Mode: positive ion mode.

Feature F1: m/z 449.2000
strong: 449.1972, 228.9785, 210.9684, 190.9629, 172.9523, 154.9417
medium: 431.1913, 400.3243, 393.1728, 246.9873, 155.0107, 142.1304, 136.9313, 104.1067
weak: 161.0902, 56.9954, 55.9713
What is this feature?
No annotation. It comes off at 368 s.

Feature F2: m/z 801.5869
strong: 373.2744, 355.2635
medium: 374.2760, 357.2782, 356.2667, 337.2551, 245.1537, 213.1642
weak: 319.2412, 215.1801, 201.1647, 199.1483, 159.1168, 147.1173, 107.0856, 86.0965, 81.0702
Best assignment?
Unknown. It comes off at 340 s.

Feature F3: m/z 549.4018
strong: 549.4024 [C30H53N4O5+ precursor]
medium: 175.1188 [C6H15N4O2+], 158.0928 [C6H12N3O2+], 70.0654 [C4H8N+]
weak: 531.3952, 496.3508, 373.2414, 368.4555, 321.2563, 187.1874, 179.0752, 120.0804 [C8H10N+], 116.0704 [C5H10NO2+], 97.0769 [C5H9N2+], 86.0966 [C5H12N+], 72.0812 [C4H10N+], 70.0436
What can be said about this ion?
Ion C30H53N4O5+, likely [M+H]+ of C30H52N4O5; structure open. Likely class: Steroids and steroid derivatives. It comes off at 268 s.

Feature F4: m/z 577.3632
strong: 337.2527 [C24H33O+], 319.2420 [C24H31+], 205.0974 [C11H13N2O2+], 188.0710 [C11H10NO2+], 159.0918 [C10H11N2+]
medium: 577.3589 [C35H49N2O5+ precursor], 541.3427 [C35H45N2O3+], 505.3350, 237.1646 [C18H21+], 227.1427 [C16H19O+], 211.1480 [C16H19+], 209.1330 [C16H17+], 146.0602 [C9H8NO+]
weak: 458.0096, 295.2055 [C21H27O+], 237.2814, 188.2297, 165.1515, 111.8787, 86.0966, 56.0702
Best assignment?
Ion formula C35H49N2O5+; adduct and structure open. Likely class: Steroids and steroid derivatives. It comes off at 309 s.

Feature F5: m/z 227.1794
strong: 227.1795 [C17H23+ precursor], 209.1326, 185.1326 [C14H17+], 171.1170 [C13H15+], 157.1014 [C12H13+]
medium: 224.1248, 199.1482 [C15H19+], 194.1092, 185.0967, 183.1170 [C14H15+], 159.1171 [C12H15+], 145.1013 [C11H13+], 143.0857 [C11H11+], 133.1012 [C10H13+], 131.0856 [C10H11+], 119.0856 [C9H11+], 107.0856 [C8H11+], 105.0700 [C8H9+], 95.0856 [C7H11+], 93.0700 [C7H9+], 81.0701 [C6H9+]
weak: 155.0856 [C12H11+]
Which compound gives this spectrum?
Ion formula C17H23+; adduct and structure open. It comes off at 293 s.

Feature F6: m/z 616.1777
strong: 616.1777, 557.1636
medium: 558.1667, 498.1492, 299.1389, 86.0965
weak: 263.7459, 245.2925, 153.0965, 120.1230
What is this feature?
No annotation. It comes off at 319 s.

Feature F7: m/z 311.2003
strong: 311.2000 [C21H27O2+ precursor], 210.1405 [C16H18+•], 183.1171 [C14H15+]
medium: 293.1889, 275.1794 [C21H23+], 211.1470, 209.1330 [C16H17+], 195.1170 [C15H15+]
weak: 276.1832, 260.1558, 249.1643, 233.1313, 197.1324 [C15H17+], 169.1011 [C13H13+], 156.0765, 156.0111, 155.0859, 123.0803, 95.0854 [C7H11+]
Which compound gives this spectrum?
Best ion formula, uncertain: C21H27O2+. It comes off at 274 s.

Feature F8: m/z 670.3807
strong: 494.3471 [C28H48NO6+], 333.2430 [C21H33O3+], 123.0442 [C7H7O2+], 85.0286 [C4H5O2+], 60.0813 [C3H10N+]
medium: 670.3827 [C34H56NO12+ precursor], 495.3517, 337.2517 [C24H33O+], 208.0603 [C10H10NO4+], 162.0552 [C9H8NO2+], 126.0223, 86.0967 [C5H12N+], 70.0655 [C4H8N+]
weak: 463.2732, 462.2698, 209.1321 [C16H17+], 190.0502 [C10H8NO3+], 163.0749 [C10H11O2+], 147.0441 [C9H7O2+], 144.1023 [C7H14NO2+], 120.0810 [C8H10N+], 81.0703 [C6H9+]
Identity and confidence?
Ion C34H56NO12+, likely [M+H]+ of C34H55NO12; structure open. It comes off at 281 s.
Structure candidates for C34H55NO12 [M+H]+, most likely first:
  C[N+](C)(C)CC(CC(=O)[O-])OC(=O)CCCCCCCCCCCCCCc1cc(O)cc(OC2OC(C(=O)O)C(O)C(O)C2O)c1 (in silico): 0.22
  something else: 0.78

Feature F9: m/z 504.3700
strong: 468.3466 [C30H46NO3+], 337.2535, 319.2400, 148.0041, 132.1018 [C6H14NO2+], 86.0965 [C5H12N+]
medium: 463.2133, 445.1984, 427.1903, 379.2986 [C27H39O+], 351.3058 [C26H39+], 227.1805 [C17H23+], 227.1431 [C16H19O+], 213.1640 [C16H21+], 209.1336 [C16H17+], 201.1644 [C15H21+], 199.1485 [C15H19+], 173.1328 [C13H17+], 159.1169 [C12H15+], 147.1175 [C11H15+], 95.0857 [C7H11+], 81.0702 [C6H9+]
What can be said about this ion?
Ion formula C30H50NO5+; adduct and structure open. Likely class: Steroids and steroid derivatives. It comes off at 311 s.

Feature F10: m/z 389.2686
strong: 389.2693 [C24H37O4+ precursor], 371.2585 [C24H35O3+], 353.2482 [C24H33O2+], 335.2372 [C24H31O+]
medium: 354.2516, 317.2266 [C24H29+], 271.1693 [C18H23O2+], 245.1540 [C16H21O2+], 211.1485 [C16H19+], 197.1328 [C15H17+], 175.1118 [C12H15O+], 159.1172 [C12H15+], 157.1015 [C12H13+], 147.1172 [C11H15+], 145.1014 [C11H13+], 133.1013 [C10H13+], 121.1014, 119.0856 [C9H11+], 107.0856 [C8H11+], 105.0700 [C8H9+], 95.0857 [C7H11+], 81.0701
Annotation?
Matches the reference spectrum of 3alpha,6beta,7beta,12alpha-Tetrahydroxy-5beta-cholan-24-oic Acid. Formula C24H40O6, ion [M+H-2H2O]+, structure CC(CCC(=O)O)C1CCC2C3C(O)C(O)C4CC(O)CCC4(C)C3CC(O)C12C. Compound class: Steroids and steroid derivatives. It comes off at 287 s.

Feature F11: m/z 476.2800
strong: 449.2570, 431.2475, 335.2576 [C21H35O3+], 95.0860 [C7H11+], 62.0605 [C2H8NO+]
medium: 467.2679, 413.2391, 336.2628, 304.2638 [C20H34NO+], 226.9909, 209.1213, 147.1173 [C11H15+], 135.1171 [C10H15+], 133.1013 [C10H13+], 121.1016 [C9H13+], 107.0853 [C8H11+], 93.0700 [C7H9+], 87.8818, 82.9449, 81.0704 [C6H9+], 79.0548 [C6H7+], 67.0547 [C5H7+]
Best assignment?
Ion C23H43NO7P+, likely [M+H]+ of C23H42NO7P; structure open. Likely class: Glycerophospholipids. It comes off at 337 s.

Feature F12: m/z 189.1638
strong: 189.1639 [C14H21+ precursor], 133.1014 [C10H13+], 95.0856 [C7H11+]
medium: 161.1327 [C12H17+], 147.1171 [C11H15+], 119.0857 [C9H11+], 109.1012 [C8H13+], 107.0857 [C8H11+], 105.0704 [C8H9+], 93.0701 [C7H9+], 81.0702 [C6H9+]
weak: 174.1044, 171.1167, 162.0547, 121.1016 [C9H13+], 119.1102, 91.0542 [C7H7+], 79.0548 [C6H7+], 67.0548 [C5H7+]
What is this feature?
Ion formula C14H21+; adduct and structure open. It comes off at 343 s.

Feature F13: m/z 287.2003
strong: 287.2006 [C19H27O2+ precursor], 186.1408 [C14H18+•], 159.1171 [C12H15+]
medium: 269.1908 [C19H25O+], 251.1796 [C19H23+], 209.1325 [C16H17+], 187.1487 [C14H19+], 177.0439, 173.1334 [C13H17+], 157.1017 [C12H13+], 147.1169 [C11H15+], 145.1014 [C11H13+], 131.0860 [C10H11+], 121.1012 [C9H13+], 105.0700 [C8H9+], 95.0857 [C7H11+], 81.0700 [C6H9+]
weak: 225.1649 [C17H21+], 185.1326 [C14H17+], 171.1165 [C13H15+], 107.0857 [C8H11+], 93.0698 [C7H9+]
What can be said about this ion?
Ion formula C19H27O2+; adduct and structure open. It comes off at 294 s.

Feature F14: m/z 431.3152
strong: 431.3180 [C27H43O4+ precursor], 413.3038 [C27H41O3+], 395.2943 [C27H39O2+], 367.2997 [C26H39O+], 177.1270 [C12H17O+], 151.0753, 97.0648 [C6H9O+], 95.0857 [C7H11+], 81.0702 [C6H9+]
medium: 377.2845 [C27H37O+], 269.1898 [C19H25O+], 228.9785, 210.9677, 175.1123 [C12H15O+], 172.9525, 169.0261, 149.0964 [C10H13O+], 145.1014 [C11H13+], 121.1012 [C9H13+], 109.1012 [C8H13+], 109.0650, 107.0857 [C8H11+]
Identity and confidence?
Level 3: C27H42O4 | [M+H]+ | CC(CCCC(C)C1CCC2C3C(O)CC4=CC(=O)CCC4(C)C3CCC12C)C(=O)O or isomer Ambiguous: CC(CCCC(C)C1CCC2C3C(O)C=C4CC(=O)CCC4(C)C3CCC12C)C(=O)O fits too. (Steroids and steroid derivatives). It comes off at 368 s.

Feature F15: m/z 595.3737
strong: 541.3433 [C35H45N2O3+], 337.2521 [C24H33O+], 319.2427 [C24H31+], 205.0971 [C11H13N2O2+], 188.0707 [C11H10NO2+]
medium: 241.1573, 209.1333 [C16H17+], 159.0921 [C10H11N2+], 130.0655 [C9H8N+]
weak: 495.6009, 227.1435 [C16H19O+], 147.1167 [C11H15+], 146.0607 [C9H8NO+], 138.8907, 86.0968 [C5H12N+], 82.0397, 67.9053
Annotation?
Ion C35H51N2O6+, likely [M+H]+ of C35H50N2O6; structure open. Likely class: Steroids and steroid derivatives. It comes off at 311 s.

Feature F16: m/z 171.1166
strong: 171.1171 [C13H15+ precursor], 156.0938 [C12H12+•], 143.0858 [C11H11+]
medium: 155.0859 [C12H11+], 129.0701 [C10H9+]
weak: 169.1014, 157.0999, 148.9771, 144.0890, 142.0783 [C11H10+•], 141.0700 [C11H9+], 130.9663, 128.0622 [C10H8+•], 125.9611, 115.0544, 105.0701 [C8H9+], 91.0543, 89.0711, 79.0545, 72.0447
Which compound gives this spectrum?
Ion formula C13H15+; adduct and structure open. It comes off at 291 s.

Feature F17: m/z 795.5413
strong: 389.2697 [C24H37O4+], 371.2586 [C24H35O3+], 353.2481 [C24H33O2+], 335.2371 [C24H31O+], 317.2265 [C24H29+], 271.1693 [C18H23O2+]
medium: 354.2518, 311.2004 [C21H27O2+], 297.1851 [C20H25O2+], 285.1843 [C19H25O2+], 253.1592 [C18H21O+], 245.1536 [C16H21O2+], 235.1487 [C18H19+], 227.1431 [C16H19O+], 225.1640 [C17H21+], 209.1329 [C16H17+], 95.0857 [C7H11+], 86.0966
weak: 372.2632, 336.2397, 157.1015 [C12H13+], 145.1014 [C11H13+]
Annotation?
Ion formula C48H75O9+; adduct and structure open. This ion alone may not settle the call. It comes off at 273 s.

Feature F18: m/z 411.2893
strong: 411.2918 [C27H39O3+ precursor], 393.2771, 281.2267 [C21H29+], 253.1953 [C19H25+], 211.1480 [C16H19+], 199.1488 [C15H19+], 187.1486 [C14H19+], 173.1330 [C13H17+], 161.1328 [C12H17+], 159.1173 [C12H15+], 157.1016 [C12H13+], 147.1167 [C11H15+], 145.1013 [C11H13+], 133.1012 [C10H13+], 121.1013 [C9H13+], 119.0859 [C9H11+], 107.0856 [C8H11+], 95.0857 [C7H11+], 93.0700 [C7H9+], 81.0701 [C6H9+]
medium: 175.1487 [C13H19+], 105.0701 [C8H9+]
Which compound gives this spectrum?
Ion formula C27H39O3+; adduct and structure open. It comes off at 287 s.

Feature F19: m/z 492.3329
strong: 465.2544, 456.3112 [C28H42NO4+], 337.2523, 331.1975, 319.2419, 213.1634 [C16H21+], 209.1325 [C16H17+], 120.0657 [C4H10NO3+], 102.0551 [C4H8NO2+], 86.0965 [C5H12N+], 74.0603 [C3H8NO+]
medium: 447.2423, 335.2376, 227.1433 [C16H19O+], 211.1489 [C16H19+], 199.1486 [C15H19+], 159.1161 [C12H15+], 147.1168 [C11H15+], 145.1021 [C11H13+], 107.0857 [C8H11+], 84.0809 [C5H10N+], 81.0702 [C6H9+]
What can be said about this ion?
Ion formula C28H46NO6+; adduct and structure open. Likely class: Steroids and steroid derivatives. It comes off at 265 s.

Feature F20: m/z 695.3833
strong: 356.1559 [C23H19FN3+], 320.1270, 86.0965 [C5H12N+], 81.0701 [C6H9+], 70.0655 [C4H8N+]
medium: 462.2510 [C26H32N5O3+], 456.9801, 377.1498, 338.1477, 271.1714 [C15H24FO3+], 242.1126 [C8H14N6O3+•], 176.0386, 167.0814 [C8H11N2O2+], 157.0977 [C7H13N2O2+], 127.0864 [C6H11N2O+], 120.0810 [C8H10N+], 115.0861 [C5H11N2O+], 113.1297, 98.0472, 96.9201, 84.0447 [C4H6NO+], 72.0811 [C4H10N+]
Identity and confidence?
Best formula C39H47FN8O3 as [M+H]+; not identified further. It comes off at 319 s.

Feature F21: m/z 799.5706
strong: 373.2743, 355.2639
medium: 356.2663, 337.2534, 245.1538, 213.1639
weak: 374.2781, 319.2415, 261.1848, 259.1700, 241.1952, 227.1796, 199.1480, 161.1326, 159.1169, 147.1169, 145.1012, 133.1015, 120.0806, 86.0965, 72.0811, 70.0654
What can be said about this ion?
No annotation. It comes off at 309 s.

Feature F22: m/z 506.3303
strong: 506.3320 [C29H48NO4S+ precursor], 381.3148, 215.1807, 201.1633 [C15H21+], 175.1484 [C13H19+], 161.1329 [C12H17+], 149.1328 [C11H17+], 148.0043, 147.1172 [C11H15+], 135.1169 [C10H15+], 126.0221 [C2H8NO3S+], 121.1014 [C9H13+], 109.1012 [C8H13+], 107.0858 [C8H11+], 95.0860 [C7H11+], 81.0702 [C6H9+]
medium: 488.2788, 250.1114 [C10H20NO4S+], 159.1169 [C12H15+], 133.1014 [C10H13+], 119.0860 [C9H11+], 69.0703 [C5H9+]
What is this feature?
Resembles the [M+H-2H2O]+ spectrum of Taurochenodeoxycholic acid (CC(CCC(=O)NCCS(=O)(=O)O)C1CCC2C3C(O)CC4CC(O)CCC4(C)C3CCC12C, m/z 464.2829); the precursor differs by +C3H6. Ion formula C29H48NO4S+. The link is tentative. It comes off at 317 s.

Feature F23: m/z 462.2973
strong: 462.3028 [C23H45NO6P+ precursor], 444.2871, 308.2946 [C20H38NO+], 290.2841 [C20H36N+], 126.0219, 95.0856 [C7H11+], 67.0546
medium: 388.2627 [C20H39NO4P+], 337.2526, 319.2419, 309.2979, 291.2886, 209.1331, 135.1166 [C10H15+], 121.1014 [C9H13+], 109.1011 [C8H13+], 107.0856 [C8H11+], 93.0700 [C7H9+], 84.0808 [C5H10N+], 81.0701 [C6H9+], 70.0655 [C4H8N+], 69.0702 [C5H9+]
What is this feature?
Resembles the [M+H]+ spectrum of LPE O-18:2 (m/z 464.3136); the precursor differs by -H2. That gives C23H44NO6P ([M+H]+). Treat the relationship as a lead only. It comes off at 365 s.

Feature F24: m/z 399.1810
strong: 399.1814 [C18H32NaO6S+ precursor], 335.2204 [C18H32NaO4+], 319.2241 [C18H32NaO3+], 317.2095 [C18H30NaO3+], 301.2141 [C18H30NaO2+], 195.0994 [C9H16NaO3+]
medium: 381.3147, 363.3017, 235.1313 [C12H20NaO3+], 95.0857 [C7H11+], 81.0702 [C6H9+], 70.0655
weak: 302.2171, 255.2095, 161.1335, 159.1173, 149.1329, 135.1171 [C10H15+], 121.1013 [C9H13+], 109.1016, 107.0853, 72.0811
What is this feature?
Ion C18H32NaO6S+, likely [M+Na]+ of C18H32O6S; structure open. It comes off at 271 s.

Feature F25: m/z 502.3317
strong: 502.3359 [C33H44NO3+ precursor], 337.2536 [C24H33O+], 319.2423 [C24H31+], 209.1327 [C16H17+], 166.0866 [C9H12NO2+], 120.0809 [C8H10N+]
medium: 338.2562, 248.1288 [C14H18NO3+], 227.1434 [C16H19O+], 213.1642 [C16H21+], 211.1485 [C16H19+], 159.1169 [C12H15+], 157.1019 [C12H13+], 107.0856 [C8H11+]
weak: 255.1747 [C18H23O+], 225.1638 [C17H21+], 199.1479 [C15H19+], 183.1171 [C14H15+], 171.1172 [C13H15+], 147.1172 [C11H15+], 145.1016 [C11H13+], 95.0859 [C7H11+]
Which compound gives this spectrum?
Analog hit: Phe-HDCA | CC(CCC(=O)NC(Cc1ccccc1)C(=O)O)C1CCC2C3CC(O)C4CC(O)CCC4(C)C3CCC12C | [M+H-2H2O]+ | delta -2.0157 | -H2. That gives C33H44NO3+. The scaffold is a hypothesis. It comes off at 316 s.

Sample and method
Species: Mus musculus
MS platform: Q Exactive
Material: ileum
Method: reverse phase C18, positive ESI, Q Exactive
Extract: methanol-water (1:1)
Title: ABX 3D Mouse Plates 1-16
Keywords: 3DMouse
